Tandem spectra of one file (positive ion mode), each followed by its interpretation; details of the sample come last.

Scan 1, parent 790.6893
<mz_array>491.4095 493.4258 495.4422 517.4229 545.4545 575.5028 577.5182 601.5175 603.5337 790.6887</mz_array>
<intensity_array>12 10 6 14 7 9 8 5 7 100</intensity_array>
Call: Lipid: TG 46:3 (C49H88O6, [M+NH4]+). Retention 9.7 min.
Peak formulas, by exact mass: m/z 790.6887 C49H92NO6+ (precursor) | m/z 603.5337 C39H71O4+ | m/z 601.5175 C39H69O4+ | m/z 577.5182 C37H69O4+ | m/z 575.5028 C37H67O4+ | m/z 545.4545 C35H61O4+ | m/z 495.4422 C31H59O4+ | m/z 493.4258 C31H57O4+ | m/z 491.4095 C31H55O4+

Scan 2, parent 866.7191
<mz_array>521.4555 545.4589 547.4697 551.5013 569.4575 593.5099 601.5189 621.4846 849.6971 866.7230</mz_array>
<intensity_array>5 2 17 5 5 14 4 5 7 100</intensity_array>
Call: [M+NH4]+ of TG 52:7, C55H92O6 (rule-based lipid annotation). Only the total of carbons and double bonds is known. Retention 9.8 min.
Peak formulas, by exact mass: m/z 866.7230 C55H96NO6+ (precursor) | m/z 849.6971 C55H93O6+ loss of NH3 | m/z 601.5189 C39H69O4+ | m/z 569.4575 C37H61O4+ | m/z 551.5013 C35H67O4+ | m/z 545.4589 C35H61O4+ | m/z 521.4555 C33H61O4+

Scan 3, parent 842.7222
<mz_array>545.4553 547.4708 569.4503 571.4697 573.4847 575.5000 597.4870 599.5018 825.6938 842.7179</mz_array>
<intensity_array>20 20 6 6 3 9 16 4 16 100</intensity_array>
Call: triacylglycerol; TG 50:5; C53H92O6; [M+NH4]+. Retention 9.8 min.
Peak formulas, by exact mass: m/z 842.7179 C53H96NO6+ (precursor) | m/z 825.6938 C53H93O6+ loss of NH3 | m/z 599.5018 C39H67O4+ | m/z 597.4870 C39H65O4+ | m/z 547.4708 C35H63O4+ | m/z 545.4553 C35H61O4+

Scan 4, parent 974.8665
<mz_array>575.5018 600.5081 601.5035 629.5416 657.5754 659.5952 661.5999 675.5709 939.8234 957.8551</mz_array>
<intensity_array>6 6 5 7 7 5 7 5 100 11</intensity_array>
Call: Unassigned. Retention 9.9 min.

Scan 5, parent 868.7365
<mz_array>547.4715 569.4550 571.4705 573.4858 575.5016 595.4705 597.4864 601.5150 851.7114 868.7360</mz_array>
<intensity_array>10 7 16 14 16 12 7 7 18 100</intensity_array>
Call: Lipid: TG 52:6 (C55H94O6, [M+NH4]+). Retention 9.9 min.
Peak formulas, by exact mass: m/z 868.7360 C55H98NO6+ (precursor) | m/z 851.7114 C55H95O6+ loss of NH3 | m/z 597.4864 C39H65O4+ | m/z 595.4705 C39H63O4+ | m/z 575.5016 C37H67O4+ | m/z 573.4858 C37H65O4+ | m/z 571.4705 C37H63O4+ | m/z 569.4550 C37H61O4+ | m/z 547.4715 C35H63O4+

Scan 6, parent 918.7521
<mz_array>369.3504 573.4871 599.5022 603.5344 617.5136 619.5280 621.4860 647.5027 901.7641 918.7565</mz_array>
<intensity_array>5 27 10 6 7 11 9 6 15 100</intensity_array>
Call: Level 3: TG 56:9 | C59H96O6 | [M+NH4]+. Retention 9.9 min.
Peak formulas, by exact mass: m/z 918.7565 C59H100NO6+ (precursor) | m/z 647.5027 C43H67O4+ | m/z 621.4860 C41H65O4+ | m/z 619.5280 C39H71O5+ | m/z 617.5136 C39H69O5+ | m/z 603.5344 C39H71O4+ | m/z 599.5022 C39H67O4+ | m/z 573.4871 C37H65O4+ | m/z 369.3504 C27H45+

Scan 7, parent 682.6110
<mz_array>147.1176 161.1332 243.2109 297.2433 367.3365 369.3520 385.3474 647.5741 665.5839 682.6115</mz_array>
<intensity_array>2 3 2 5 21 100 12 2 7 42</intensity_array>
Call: [M+NH4]+ of CE 18:2;O, C45H76O3. Retention 9.9 min.
Peak formulas, by exact mass: m/z 682.6115 C45H80NO3+ (precursor) | m/z 385.3474 C27H45O+ | m/z 369.3520 C27H45+ | m/z 367.3365 C27H43+ | m/z 297.2433 C18H33O3+

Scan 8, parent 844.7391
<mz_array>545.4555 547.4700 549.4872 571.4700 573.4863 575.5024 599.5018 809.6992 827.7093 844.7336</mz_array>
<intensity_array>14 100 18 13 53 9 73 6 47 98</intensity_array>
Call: Lipid: TG 50:4 (C53H94O6, [M+NH4]+). Only the total of carbons and double bonds is known. Retention 10.0 min.
Peak formulas, by exact mass: m/z 844.7336 C53H98NO6+ (precursor) | m/z 827.7093 C53H95O6+ loss of NH3 | m/z 809.6992 C53H93O5+ loss of H2O + NH3 | m/z 599.5018 C39H67O4+ | m/z 575.5024 C37H67O4+ | m/z 573.4863 C37H65O4+ | m/z 571.4700 C37H63O4+ | m/z 549.4872 C35H65O4+ | m/z 547.4700 C35H63O4+ | m/z 545.4555 C35H61O4+

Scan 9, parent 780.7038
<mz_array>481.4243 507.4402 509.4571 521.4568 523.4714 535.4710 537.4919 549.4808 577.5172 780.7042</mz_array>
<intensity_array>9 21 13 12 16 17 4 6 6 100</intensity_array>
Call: Lipid: TG 45:1 (C48H90O6, [M+NH4]+). Retention 10.0 min.
Peak formulas, by exact mass: m/z 780.7042 C48H94NO6+ (precursor) | m/z 577.5172 C37H69O4+ | m/z 537.4919 C34H65O4+ | m/z 535.4710 C34H63O4+ | m/z 523.4714 C33H63O4+ | m/z 521.4568 C33H61O4+ | m/z 509.4571 C32H61O4+ | m/z 507.4402 C32H59O4+ | m/z 481.4243 C30H57O4+

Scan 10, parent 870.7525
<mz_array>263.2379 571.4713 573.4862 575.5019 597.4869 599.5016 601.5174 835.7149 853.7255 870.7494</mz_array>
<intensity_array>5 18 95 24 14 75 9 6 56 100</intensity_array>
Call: [M+NH4]+ of TG 52:5, C55H96O6 (rule-based lipid annotation). Retention 10.0 min.
Peak formulas, by exact mass: m/z 870.7494 C55H100NO6+ (precursor) | m/z 853.7255 C55H97O6+ loss of NH3 | m/z 835.7149 C55H95O5+ loss of H2O + NH3 | m/z 601.5174 C39H69O4+ | m/z 599.5016 C39H67O4+ | m/z 597.4869 C39H65O4+ | m/z 575.5019 C37H67O4+ | m/z 573.4862 C37H65O4+ | m/z 571.4713 C37H63O4+ | m/z 263.2379 C18H31O+

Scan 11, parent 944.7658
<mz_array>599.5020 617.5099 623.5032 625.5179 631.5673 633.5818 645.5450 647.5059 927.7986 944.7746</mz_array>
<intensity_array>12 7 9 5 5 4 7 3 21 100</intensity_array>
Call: [M+NH4]+ of TG 58:10, C61H98O6 (rule-based lipid annotation). Retention 10.0 min.
Peak formulas, by exact mass: m/z 944.7746 C61H102NO6+ (precursor) | m/z 647.5059 C43H67O4+ | m/z 645.5450 C41H73O5+ | m/z 633.5818 C41H77O4+ | m/z 631.5673 C41H75O4+ | m/z 625.5179 C41H69O4+ | m/z 623.5032 C41H67O4+ | m/z 599.5020 C39H67O4+

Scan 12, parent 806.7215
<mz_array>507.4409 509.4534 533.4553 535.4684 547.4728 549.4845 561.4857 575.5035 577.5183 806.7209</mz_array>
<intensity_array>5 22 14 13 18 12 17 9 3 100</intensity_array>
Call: Lipid: TG 47:2 (C50H92O6, [M+NH4]+). Retention 10.0 min.
Peak formulas, by exact mass: m/z 806.7209 C50H96NO6+ (precursor) | m/z 577.5183 C37H69O4+ | m/z 575.5035 C37H67O4+ | m/z 561.4857 C36H65O4+ | m/z 547.4728 C35H63O4+ | m/z 533.4553 C34H61O4+ | m/z 507.4409 C32H59O4+

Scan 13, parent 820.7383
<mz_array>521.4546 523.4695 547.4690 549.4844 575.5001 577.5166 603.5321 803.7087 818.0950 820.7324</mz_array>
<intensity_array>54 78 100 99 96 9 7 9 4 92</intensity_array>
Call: Level 3: TG 48:2 | C51H94O6 | [M+NH4]+. Retention 10.1 min.
Peak formulas, by exact mass: m/z 820.7324 C51H98NO6+ (precursor) | m/z 521.4546 C33H61O4+

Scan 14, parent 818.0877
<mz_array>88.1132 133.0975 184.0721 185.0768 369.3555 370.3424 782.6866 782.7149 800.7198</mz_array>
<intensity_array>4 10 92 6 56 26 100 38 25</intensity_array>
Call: Not annotated. Retention 10.2 min.

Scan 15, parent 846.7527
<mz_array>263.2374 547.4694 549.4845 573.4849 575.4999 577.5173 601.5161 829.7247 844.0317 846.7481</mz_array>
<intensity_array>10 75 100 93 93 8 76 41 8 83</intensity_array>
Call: triacylglycerol; TG 50:3; C53H96O6; [M+NH4]+. Retention 10.2 min.
Peak formulas, by exact mass: m/z 846.7481 C53H100NO6+ (precursor) | m/z 577.5173 C37H69O4+ | m/z 263.2374 C18H31O+

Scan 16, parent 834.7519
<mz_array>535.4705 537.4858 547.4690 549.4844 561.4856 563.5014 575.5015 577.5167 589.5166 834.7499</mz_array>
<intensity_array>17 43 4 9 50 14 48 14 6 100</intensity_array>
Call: triacylglycerol; TG 49:2; C52H96O6; [M+NH4]+. Retention 10.3 min.
Peak formulas, by exact mass: m/z 834.7499 C52H100NO6+ (precursor) | m/z 575.5015 C37H67O4+ | m/z 563.5014 C36H67O4+ | m/z 561.4856 C36H65O4+ | m/z 537.4858 C34H65O4+ | m/z 535.4705 C34H63O4+

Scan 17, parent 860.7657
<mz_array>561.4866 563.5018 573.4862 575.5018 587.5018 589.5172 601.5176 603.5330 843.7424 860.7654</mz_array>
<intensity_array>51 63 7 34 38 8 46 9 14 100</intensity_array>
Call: [M+NH4]+ of TG 51:3, C54H98O6 (rule-based lipid annotation). Retention 10.3 min.
Peak formulas, by exact mass: m/z 860.7654 C54H102NO6+ (precursor) | m/z 843.7424 C54H99O6+ loss of NH3 | m/z 603.5330 C39H71O4+ | m/z 601.5176 C39H69O4+ | m/z 589.5172 C38H69O4+ | m/z 587.5018 C38H67O4+ | m/z 575.5018 C37H67O4+ | m/z 573.4862 C37H65O4+ | m/z 563.5018 C36H67O4+ | m/z 561.4866 C36H65O4+

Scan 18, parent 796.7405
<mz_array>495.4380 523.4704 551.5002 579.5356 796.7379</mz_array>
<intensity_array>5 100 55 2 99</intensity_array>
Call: Level 3: TG 46:0 | C49H94O6 | [M+NH4]+. Retention 10.4 min.
Peak formulas, by exact mass: m/z 796.7379 C49H98NO6+ (precursor) | m/z 523.4704 C33H63O4+

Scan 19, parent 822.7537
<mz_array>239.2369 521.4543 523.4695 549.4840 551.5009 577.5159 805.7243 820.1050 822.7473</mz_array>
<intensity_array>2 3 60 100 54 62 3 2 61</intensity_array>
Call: Level 3: TG 48:1 | C51H96O6 | [M+NH4]+. Retention 10.4 min.

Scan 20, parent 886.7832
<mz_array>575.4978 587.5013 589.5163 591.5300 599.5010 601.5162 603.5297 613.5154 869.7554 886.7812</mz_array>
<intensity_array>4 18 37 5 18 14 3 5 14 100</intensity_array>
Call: Level 3: TG 53:4 | C56H100O6 | [M+NH4]+. Retention 10.4 min.
Peak formulas, by exact mass: m/z 886.7812 C56H104NO6+ (precursor) | m/z 587.5013 C38H67O4+

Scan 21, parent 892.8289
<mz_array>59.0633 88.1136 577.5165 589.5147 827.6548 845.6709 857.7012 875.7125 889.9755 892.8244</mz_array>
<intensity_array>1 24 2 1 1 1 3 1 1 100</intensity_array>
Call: Not annotated. Retention 10.4 min.

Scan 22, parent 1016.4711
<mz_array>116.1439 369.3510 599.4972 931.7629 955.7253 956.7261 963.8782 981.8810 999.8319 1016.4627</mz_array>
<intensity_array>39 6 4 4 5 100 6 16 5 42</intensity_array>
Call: Not annotated. Retention 10.5 min.

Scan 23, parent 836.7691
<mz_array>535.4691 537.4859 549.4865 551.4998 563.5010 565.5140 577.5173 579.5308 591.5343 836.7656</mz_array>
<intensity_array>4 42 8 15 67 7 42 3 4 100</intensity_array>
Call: Lipid: TG 49:1 (C52H98O6, [M+NH4]+). Retention 10.5 min.
Peak formulas, by exact mass: m/z 836.7656 C52H102NO6+ (precursor) | m/z 591.5343 C38H71O4+ | m/z 577.5173 C37H69O4+ | m/z 549.4865 C35H65O4+ | m/z 537.4859 C34H65O4+

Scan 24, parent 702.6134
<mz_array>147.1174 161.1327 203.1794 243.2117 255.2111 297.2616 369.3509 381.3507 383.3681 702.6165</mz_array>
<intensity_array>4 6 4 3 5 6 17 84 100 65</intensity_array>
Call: [M+NH4]+ of C48H76O2: SE 28:1/20:5, CCC=CCC=CCC=CCC=CCC=CCCCC(=O)OC1CCC2(C)C(=CCC3C2CCC2(C)C(C(C)CCC(C)C(C)C)CCC32)C1, or an isomer much like it. Class: Steroids and steroid derivatives. Retention 10.6 min.
Ranked candidates for C48H76O2 [M+NH4]+: 0.47 SE 28:1/20:5, CCC=CCC=CCC=CCC=CCC=CCCCC(=O)OC1CCC2(C)C(=CCC3C2CCC2(C)C(C(C)CCC(C)C(C)C)CCC32)C1 | 0.53 something else
Peak formulas, by exact mass: m/z 702.6165 C48H80NO2+ (precursor) | m/z 383.3681 C28H47+ | m/z 381.3507 C28H45+ | m/z 369.3509 C27H45+ | m/z 255.2111 C19H27+ | m/z 203.1794 C15H23+ | m/z 161.1327 C12H17+ | m/z 147.1174 C11H15+

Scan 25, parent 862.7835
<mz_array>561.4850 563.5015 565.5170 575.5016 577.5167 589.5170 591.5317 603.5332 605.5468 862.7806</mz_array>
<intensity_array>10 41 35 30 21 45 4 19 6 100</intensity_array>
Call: Level 3: TG 51:2 | C54H100O6 | [M+NH4]+. Sum composition; the individual chains are not resolved. Retention 10.6 min.
Peak formulas, by exact mass: m/z 862.7806 C54H104NO6+ (precursor) | m/z 603.5332 C39H71O4+ | m/z 589.5170 C38H69O4+ | m/z 575.5016 C37H67O4+ | m/z 565.5170 C36H69O4+ | m/z 563.5015 C36H67O4+

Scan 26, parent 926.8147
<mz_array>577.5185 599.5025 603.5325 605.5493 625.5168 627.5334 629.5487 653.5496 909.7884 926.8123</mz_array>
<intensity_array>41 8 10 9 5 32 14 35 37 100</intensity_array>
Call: [M+NH4]+ of TG 56:5, C59H104O6 (rule-based lipid annotation). Retention 10.6 min.
Peak formulas, by exact mass: m/z 926.8123 C59H108NO6+ (precursor) | m/z 909.7884 C59H105O6+ loss of NH3 | m/z 653.5496 C43H73O4+ | m/z 629.5487 C41H73O4+ | m/z 627.5334 C41H71O4+ | m/z 625.5168 C41H69O4+ | m/z 605.5493 C39H73O4+ | m/z 603.5325 C39H71O4+ | m/z 599.5025 C39H67O4+ | m/z 577.5185 C37H69O4+

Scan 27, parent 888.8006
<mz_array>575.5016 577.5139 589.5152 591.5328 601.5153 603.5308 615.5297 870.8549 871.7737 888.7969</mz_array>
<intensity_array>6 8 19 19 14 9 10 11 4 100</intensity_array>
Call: triacylglycerol; TG 53:3; C56H102O6; [M+NH4]+. Retention 10.6 min.
Peak formulas, by exact mass: m/z 888.7969 C56H106NO6+ (precursor) | m/z 871.7737 C56H103O6+ loss of NH3 | m/z 591.5328 C38H71O4+ | m/z 575.5016 C37H67O4+

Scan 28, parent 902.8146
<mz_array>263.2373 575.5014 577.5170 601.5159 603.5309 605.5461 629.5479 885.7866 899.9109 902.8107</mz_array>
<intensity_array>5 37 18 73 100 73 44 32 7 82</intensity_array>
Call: [M+NH4]+ of TG 54:3, C57H104O6 (rule-based lipid annotation). Retention 10.7 min.
Peak formulas, by exact mass: m/z 902.8107 C57H108NO6+ (precursor) | m/z 629.5479 C41H73O4+ | m/z 577.5170 C37H69O4+ | m/z 575.5014 C37H67O4+ | m/z 263.2373 C18H31O+

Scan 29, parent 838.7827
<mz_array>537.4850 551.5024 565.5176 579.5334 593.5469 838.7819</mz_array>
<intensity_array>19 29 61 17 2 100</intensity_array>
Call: Lipid: TG 49:0 (C52H100O6, [M+NH4]+). Retention 10.7 min.
Peak formulas, by exact mass: m/z 838.7819 C52H104NO6+ (precursor) | m/z 579.5334 C37H71O4+ | m/z 565.5176 C36H69O4+ | m/z 551.5024 C35H67O4+

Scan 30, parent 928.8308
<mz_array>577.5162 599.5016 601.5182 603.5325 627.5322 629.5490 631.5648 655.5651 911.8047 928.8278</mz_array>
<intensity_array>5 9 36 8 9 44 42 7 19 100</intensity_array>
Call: Level 3: TG 56:4 | C59H106O6 | [M+NH4]+. Retention 10.7 min.
Peak formulas, by exact mass: m/z 928.8278 C59H110NO6+ (precursor) | m/z 911.8047 C59H107O6+ loss of NH3 | m/z 655.5651 C43H75O4+ | m/z 631.5648 C41H75O4+ | m/z 629.5490 C41H73O4+ | m/z 603.5325 C39H71O4+ | m/z 601.5182 C39H69O4+ | m/z 599.5016 C39H67O4+

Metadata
Species: Rattus norvegicus
Treatment: ad libitum feeding
Time: 52 weeks of diet
Method: reversed phase LC-QTOF
Feeding state: Fed
Genotype: low capacity runner
Material: plasma
Title: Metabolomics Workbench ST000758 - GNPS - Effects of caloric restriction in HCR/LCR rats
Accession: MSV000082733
